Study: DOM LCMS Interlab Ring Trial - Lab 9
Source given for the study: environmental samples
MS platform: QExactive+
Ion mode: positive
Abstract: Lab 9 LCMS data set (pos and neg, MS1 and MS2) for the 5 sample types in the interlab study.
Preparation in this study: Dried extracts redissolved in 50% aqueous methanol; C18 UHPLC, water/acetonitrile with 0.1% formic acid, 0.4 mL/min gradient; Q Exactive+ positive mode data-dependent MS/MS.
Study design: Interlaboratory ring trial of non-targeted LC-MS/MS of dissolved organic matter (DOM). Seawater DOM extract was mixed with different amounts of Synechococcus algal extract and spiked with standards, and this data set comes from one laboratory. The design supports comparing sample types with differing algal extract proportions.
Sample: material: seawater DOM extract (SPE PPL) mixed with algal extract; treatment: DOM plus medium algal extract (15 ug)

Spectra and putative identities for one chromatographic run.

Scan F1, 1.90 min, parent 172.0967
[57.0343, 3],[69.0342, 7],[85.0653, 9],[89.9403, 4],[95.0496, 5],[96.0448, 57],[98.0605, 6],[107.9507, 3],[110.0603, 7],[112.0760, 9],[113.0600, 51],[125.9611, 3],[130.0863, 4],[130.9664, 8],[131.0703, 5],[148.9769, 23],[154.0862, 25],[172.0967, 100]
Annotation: Composition C8H14NO3+; not identified further. (p = 0.99)

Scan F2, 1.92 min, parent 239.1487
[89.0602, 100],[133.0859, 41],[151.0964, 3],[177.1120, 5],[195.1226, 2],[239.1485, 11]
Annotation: Fragment formulas: 177.1120 C8H17O4+, 133.0859 C6H13O3+, 89.0602 C4H9O2+. Composition C10H23O6+; not identified further. Class: Organooxygen compounds. (p = 1.00)

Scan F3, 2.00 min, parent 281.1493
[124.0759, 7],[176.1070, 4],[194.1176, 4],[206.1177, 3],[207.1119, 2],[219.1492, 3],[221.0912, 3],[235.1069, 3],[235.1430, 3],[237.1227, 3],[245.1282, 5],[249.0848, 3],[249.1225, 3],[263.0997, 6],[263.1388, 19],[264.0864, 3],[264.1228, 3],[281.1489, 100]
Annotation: Composition C14H21N2O4+; not identified further. (p = 0.95)

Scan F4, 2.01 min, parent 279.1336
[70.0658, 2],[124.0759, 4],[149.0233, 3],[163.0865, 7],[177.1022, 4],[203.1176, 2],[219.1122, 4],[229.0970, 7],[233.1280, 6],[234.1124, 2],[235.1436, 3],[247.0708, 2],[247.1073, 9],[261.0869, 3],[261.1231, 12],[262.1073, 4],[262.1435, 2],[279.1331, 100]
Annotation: Composition C14H19N2O4+; not identified further. (p = 0.91)

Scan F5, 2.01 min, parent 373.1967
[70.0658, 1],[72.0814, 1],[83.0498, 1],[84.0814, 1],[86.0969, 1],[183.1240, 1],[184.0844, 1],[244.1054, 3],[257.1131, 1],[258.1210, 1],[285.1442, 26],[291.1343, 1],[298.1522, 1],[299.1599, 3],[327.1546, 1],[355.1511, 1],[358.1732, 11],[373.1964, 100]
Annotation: Main product ions: 285.1442 C13H21N2O5+, 86.0969 C5H12N+, 70.0658 C4H8N+. Likely formula C17H28N2O7 ([M+H]+, ion C17H29N2O7+). Class: Carboxylic acids and derivatives. (p = 0.94)

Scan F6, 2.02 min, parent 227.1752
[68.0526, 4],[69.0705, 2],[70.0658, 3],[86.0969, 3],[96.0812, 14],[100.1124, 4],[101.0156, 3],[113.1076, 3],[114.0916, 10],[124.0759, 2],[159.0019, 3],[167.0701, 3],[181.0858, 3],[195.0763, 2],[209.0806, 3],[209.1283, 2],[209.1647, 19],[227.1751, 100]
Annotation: Composition C12H23N2O2+; not identified further. (p = 1.00)

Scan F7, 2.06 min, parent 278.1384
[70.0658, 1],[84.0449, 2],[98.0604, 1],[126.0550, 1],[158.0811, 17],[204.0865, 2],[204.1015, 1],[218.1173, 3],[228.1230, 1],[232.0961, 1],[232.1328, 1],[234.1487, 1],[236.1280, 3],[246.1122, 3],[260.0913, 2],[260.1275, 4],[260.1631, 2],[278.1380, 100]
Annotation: Assigned ions: 236.1280 C13H18NO3+, 218.1173 C13H16NO2+, 158.0811 C7H12NO3+. Composition C15H20NO4+; not identified further. (p = 1.00)

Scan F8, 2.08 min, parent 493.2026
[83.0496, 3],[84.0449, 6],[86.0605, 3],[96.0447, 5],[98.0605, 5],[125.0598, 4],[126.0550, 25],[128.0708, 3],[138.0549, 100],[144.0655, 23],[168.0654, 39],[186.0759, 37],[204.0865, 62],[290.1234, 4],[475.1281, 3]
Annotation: Likely formula C20H32N2O12 ([M+H]+, ion C20H33N2O12+). Class: Organooxygen compounds. (p = 0.93)

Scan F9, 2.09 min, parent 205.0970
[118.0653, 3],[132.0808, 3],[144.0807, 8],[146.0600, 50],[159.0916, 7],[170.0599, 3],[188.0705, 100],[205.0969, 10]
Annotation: C11H12N2O2, seen as [M+H]+. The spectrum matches Tryptophan, NC(Cc1c[nH]c2ccccc12)C(=O)O (MSI level 2). The spectrum does not separate it from O=C(O)CNCc1c[nH]c2ccccc12. Compound class: Indoles and derivatives.

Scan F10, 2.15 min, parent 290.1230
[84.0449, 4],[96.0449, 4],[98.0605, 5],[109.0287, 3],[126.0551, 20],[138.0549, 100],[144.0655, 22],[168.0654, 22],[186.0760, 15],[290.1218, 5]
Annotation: Fragments: 168.0654 C8H10NO3+, 144.0655 C6H10NO3+, 138.0549 C7H8NO2+. Composition C12H20NO7+; not identified further. Class: Organooxygen compounds. (p = 1.00)

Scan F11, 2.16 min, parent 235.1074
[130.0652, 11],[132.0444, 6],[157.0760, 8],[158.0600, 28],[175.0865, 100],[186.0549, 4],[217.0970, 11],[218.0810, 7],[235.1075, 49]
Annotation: Fragment formulas: 218.0810 C12H12NO3+, 217.0970 C12H13N2O2+, 175.0865 C10H11N2O+, 158.0600 C10H8NO+, 157.0760 C10H9N2+, 130.0652 C9H8N+. Likely formula C12H14N2O3 ([M+H]+, ion C12H15N2O3+). (p = 0.93).
Candidates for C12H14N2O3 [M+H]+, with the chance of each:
COC(=O)C(N)CC1C(=O)Nc2ccccc21 (in silico) (15%)
COC(=O)CC1c2ccccc2NC(=O)C1N (5%)
COC(=O)C1CC2c3ccccc3NOC2N1 (5%)
COC(=O)C1CC2(O)c3ccccc3NC2N1 (5%)
none of these (70%)

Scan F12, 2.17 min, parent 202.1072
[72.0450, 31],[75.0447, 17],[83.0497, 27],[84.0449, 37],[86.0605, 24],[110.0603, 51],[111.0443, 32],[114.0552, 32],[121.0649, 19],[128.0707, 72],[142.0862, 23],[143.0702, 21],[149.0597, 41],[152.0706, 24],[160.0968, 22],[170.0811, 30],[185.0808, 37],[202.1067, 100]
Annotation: Composition C9H16NO4+; not identified further. (p = 0.97)

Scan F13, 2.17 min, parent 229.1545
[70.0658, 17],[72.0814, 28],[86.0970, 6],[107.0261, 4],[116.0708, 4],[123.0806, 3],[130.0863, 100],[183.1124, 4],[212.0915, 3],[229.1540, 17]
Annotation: Likely formula C11H20N2O3 ([M+H]+, ion C11H21N2O3+). Class: Carboxylic acids and derivatives. (p = 0.98)

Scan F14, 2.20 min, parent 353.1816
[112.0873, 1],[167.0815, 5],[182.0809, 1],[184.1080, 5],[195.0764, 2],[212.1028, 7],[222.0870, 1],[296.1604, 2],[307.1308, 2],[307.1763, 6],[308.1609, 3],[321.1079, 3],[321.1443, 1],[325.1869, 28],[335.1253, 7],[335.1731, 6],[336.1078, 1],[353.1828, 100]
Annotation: Fragments: 335.1731 C16H23N4O4+, 325.1869 C15H25N4O4+, 307.1763 C15H23N4O3+, 212.1028 C9H14N3O3+. Composition C16H25N4O5+; not identified further. (p = 1.00)

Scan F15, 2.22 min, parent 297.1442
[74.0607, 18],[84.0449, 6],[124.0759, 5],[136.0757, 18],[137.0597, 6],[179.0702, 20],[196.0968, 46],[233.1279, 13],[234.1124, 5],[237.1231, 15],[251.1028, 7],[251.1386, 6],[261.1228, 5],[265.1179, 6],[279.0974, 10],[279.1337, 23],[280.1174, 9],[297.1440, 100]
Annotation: Peaks explained: 279.1337 C14H19N2O4+, 237.1231 C12H17N2O3+, 196.0968 C10H14NO3+, 179.0702 C10H11O3+, 136.0757 C8H10NO+, 74.0607 C3H8NO+. Likely formula C14H20N2O5 ([M+H]+, ion C14H21N2O5+). (p = 0.98)

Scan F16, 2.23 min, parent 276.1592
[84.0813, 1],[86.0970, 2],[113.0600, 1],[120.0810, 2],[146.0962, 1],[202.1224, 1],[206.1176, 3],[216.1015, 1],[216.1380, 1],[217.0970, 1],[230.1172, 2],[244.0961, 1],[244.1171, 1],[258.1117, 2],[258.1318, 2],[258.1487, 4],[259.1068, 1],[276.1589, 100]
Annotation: Fragments: 258.1487 C16H20NO2+, 206.1176 C12H16NO2+, 120.0810 C8H10N+. Composition C16H22NO3+; not identified further. (p = 0.99)

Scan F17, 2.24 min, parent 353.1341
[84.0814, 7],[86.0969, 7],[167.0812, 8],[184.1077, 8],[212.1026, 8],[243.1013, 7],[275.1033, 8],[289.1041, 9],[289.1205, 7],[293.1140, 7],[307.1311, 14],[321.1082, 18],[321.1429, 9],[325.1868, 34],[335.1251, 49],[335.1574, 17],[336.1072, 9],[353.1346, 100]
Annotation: Composition C16H21N2O7+; not identified further. (p = 0.92)

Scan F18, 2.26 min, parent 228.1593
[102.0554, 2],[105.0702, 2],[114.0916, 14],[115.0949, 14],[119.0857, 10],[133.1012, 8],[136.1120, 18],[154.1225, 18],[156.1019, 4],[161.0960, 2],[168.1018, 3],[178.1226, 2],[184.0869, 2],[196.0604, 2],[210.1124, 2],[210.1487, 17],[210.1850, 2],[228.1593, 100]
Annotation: Fragments: 154.1225 C9H16NO+, 136.1120 C9H14N+. Likely formula C12H21NO3 ([M+H]+, ion C12H22NO3+). (p = 0.85)

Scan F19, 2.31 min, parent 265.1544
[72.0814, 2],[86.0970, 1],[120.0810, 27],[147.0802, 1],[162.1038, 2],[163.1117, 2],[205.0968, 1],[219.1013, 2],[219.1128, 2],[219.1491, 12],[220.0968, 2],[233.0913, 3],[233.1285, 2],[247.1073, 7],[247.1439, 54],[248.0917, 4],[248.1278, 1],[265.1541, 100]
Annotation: Likely formula C14H20N2O3 ([M+H]+, ion C14H21N2O3+). (p = 0.95)

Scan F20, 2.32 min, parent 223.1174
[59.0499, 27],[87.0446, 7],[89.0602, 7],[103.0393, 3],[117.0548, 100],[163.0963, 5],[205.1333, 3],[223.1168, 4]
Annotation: Likely formula C9H18O6 ([M+H]+, ion C9H19O6+). Class: Carboxylic acids and derivatives. (p = 1.00).
Candidates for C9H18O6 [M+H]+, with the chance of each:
methyl 2-[2-[2-(2-hydroxyethoxy)ethoxy]ethoxy]acetate, COC(=O)COCCOCCOCCO (22%)
2-[2-(2-hydroxyethoxy)ethoxy]ethyl 2-methoxyacetate, COCC(=O)OCCOCCOCCO (12%)
none of these (66%)

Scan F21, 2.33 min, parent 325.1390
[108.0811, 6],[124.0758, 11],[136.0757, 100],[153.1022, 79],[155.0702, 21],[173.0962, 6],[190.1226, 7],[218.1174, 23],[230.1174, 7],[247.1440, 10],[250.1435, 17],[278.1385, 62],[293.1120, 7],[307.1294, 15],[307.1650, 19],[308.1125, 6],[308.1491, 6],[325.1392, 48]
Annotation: Assigned ions: 218.1174 C13H16NO2+, 153.1022 C8H13N2O+, 136.0757 C8H10NO+. Composition C15H21N2O6+; not identified further. (p = 0.99)

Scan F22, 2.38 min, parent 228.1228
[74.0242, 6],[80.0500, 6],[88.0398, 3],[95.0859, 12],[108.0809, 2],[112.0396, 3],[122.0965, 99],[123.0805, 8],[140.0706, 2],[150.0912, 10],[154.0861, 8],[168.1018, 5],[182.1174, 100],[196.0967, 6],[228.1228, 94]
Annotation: Likely formula C11H17NO4 ([M+H]+, ion C11H18NO4+). Class: Carboxylic acids and derivatives. (p = 0.91).
Candidates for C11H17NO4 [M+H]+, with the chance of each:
C=C(C)C1CNC(C(=O)O)C1CC(=O)OC (in silico) (15%)
none of these (85%)

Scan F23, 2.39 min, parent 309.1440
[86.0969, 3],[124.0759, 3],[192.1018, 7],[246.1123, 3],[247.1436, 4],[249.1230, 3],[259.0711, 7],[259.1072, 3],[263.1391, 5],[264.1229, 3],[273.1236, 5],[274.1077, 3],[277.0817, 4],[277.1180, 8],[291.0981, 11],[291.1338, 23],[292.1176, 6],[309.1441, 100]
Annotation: Composition C15H21N2O5+; not identified further. (p = 0.99)

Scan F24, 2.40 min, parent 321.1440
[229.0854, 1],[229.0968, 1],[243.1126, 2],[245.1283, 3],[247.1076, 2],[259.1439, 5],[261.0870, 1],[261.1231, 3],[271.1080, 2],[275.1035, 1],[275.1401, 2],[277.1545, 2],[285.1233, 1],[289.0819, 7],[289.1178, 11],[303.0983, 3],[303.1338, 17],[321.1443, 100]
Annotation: Composition C16H21N2O5+; not identified further. (p = 0.99)

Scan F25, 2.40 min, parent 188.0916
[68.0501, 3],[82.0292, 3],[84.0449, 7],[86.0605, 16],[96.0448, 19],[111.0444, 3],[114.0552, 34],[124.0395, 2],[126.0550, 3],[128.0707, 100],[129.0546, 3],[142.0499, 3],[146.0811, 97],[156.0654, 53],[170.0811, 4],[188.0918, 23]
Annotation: Fragment formulas: 156.0654 C7H10NO3+, 146.0811 C6H12NO3+, 128.0707 C6H10NO2+. Composition C8H14NO4+; not identified further. (p = 1.00)

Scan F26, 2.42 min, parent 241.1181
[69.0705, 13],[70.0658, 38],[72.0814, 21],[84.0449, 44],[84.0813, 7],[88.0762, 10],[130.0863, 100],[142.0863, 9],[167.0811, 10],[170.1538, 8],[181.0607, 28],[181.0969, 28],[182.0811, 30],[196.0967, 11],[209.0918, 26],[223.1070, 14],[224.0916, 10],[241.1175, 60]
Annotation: Peaks explained: 130.0863 C6H12NO2+, 84.0449 C4H6NO+, 70.0658 C4H8N+. Composition C11H17N2O4+; not identified further. Possibly formed in the source. (p = 1.00)

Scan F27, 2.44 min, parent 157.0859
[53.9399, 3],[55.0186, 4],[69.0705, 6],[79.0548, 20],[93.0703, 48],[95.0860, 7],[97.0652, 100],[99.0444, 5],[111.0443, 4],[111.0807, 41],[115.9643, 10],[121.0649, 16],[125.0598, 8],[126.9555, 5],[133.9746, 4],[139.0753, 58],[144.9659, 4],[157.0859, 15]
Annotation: Main product ions: 139.0753 C8H11O2+, 111.0807 C7H11O+, 97.0652 C6H9O+, 93.0703 C7H9+. Composition C8H13O3+; not identified further. (p = 1.00)

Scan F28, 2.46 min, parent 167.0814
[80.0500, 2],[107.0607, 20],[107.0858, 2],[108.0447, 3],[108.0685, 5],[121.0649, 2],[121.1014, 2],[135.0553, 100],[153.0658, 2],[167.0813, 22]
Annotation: Likely formula C8H10N2O2 ([M+H]+, ion C8H11N2O2+). (p = 0.99)

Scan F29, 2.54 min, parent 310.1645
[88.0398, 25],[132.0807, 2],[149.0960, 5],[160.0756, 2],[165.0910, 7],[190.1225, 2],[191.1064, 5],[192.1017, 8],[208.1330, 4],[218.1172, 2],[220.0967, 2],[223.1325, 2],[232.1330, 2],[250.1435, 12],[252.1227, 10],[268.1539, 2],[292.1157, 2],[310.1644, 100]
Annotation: Peaks explained: 250.1435 C14H20NO3+, 88.0398 C3H6NO2+. Composition C16H24NO5+; not identified further. (p = 1.00)
